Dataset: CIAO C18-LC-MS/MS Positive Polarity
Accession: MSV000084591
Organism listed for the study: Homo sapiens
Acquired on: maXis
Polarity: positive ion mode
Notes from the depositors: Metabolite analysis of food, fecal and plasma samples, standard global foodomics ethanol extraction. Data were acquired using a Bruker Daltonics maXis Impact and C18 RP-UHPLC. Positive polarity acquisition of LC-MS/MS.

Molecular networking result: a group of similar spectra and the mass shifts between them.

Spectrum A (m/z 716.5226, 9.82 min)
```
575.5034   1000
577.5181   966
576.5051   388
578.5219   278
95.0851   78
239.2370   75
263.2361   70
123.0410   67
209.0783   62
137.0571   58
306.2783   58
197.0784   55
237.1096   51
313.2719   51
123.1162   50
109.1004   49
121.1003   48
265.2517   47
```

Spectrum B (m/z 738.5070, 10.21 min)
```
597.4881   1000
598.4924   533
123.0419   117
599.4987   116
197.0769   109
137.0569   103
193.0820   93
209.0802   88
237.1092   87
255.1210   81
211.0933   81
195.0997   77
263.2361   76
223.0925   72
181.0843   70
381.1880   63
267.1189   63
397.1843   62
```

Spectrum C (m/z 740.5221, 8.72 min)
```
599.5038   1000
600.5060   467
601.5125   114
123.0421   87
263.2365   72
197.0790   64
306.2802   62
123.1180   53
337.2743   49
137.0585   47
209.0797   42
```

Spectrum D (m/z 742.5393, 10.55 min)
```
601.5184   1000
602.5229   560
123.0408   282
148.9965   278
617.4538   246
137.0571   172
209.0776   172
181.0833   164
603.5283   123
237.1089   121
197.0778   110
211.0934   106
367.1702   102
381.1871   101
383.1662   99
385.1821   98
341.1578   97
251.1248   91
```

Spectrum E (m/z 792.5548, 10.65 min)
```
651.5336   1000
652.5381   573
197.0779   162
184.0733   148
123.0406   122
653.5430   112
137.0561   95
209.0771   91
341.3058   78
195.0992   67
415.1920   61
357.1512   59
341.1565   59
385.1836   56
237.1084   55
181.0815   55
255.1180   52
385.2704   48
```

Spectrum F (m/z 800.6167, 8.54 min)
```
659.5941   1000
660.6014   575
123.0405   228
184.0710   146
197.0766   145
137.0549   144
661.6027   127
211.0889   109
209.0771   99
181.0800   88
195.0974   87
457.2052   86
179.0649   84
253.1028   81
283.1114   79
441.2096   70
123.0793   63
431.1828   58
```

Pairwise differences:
C = B +H2 (2.0151)
E = B +C4H6 (54.0478)
D = B +H4 (4.0323)
F = B +C4H14 (62.1097)
C = A +C2 (23.9995)

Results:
B: [M+H]+ of PE 36:5, C41H72NO8P (rule-based lipid annotation).
C: Lipid: PE 36:4 (C41H74NO8P, [M+H]+).
E: The ion is C45H79NO8P+. Likely class: Glycerophospholipids.
D: The ion is C41H77NO8P+.
F: The ion is C45H87NO8P+. Likely class: Glycerophospholipids.
A: Peaks explained: 577.5181 C37H69O4+, 575.5034 C37H67O4+. Lipid: PE 34:2 (C39H74NO8P, [M+H]+). Only the total of carbons and double bonds is known.
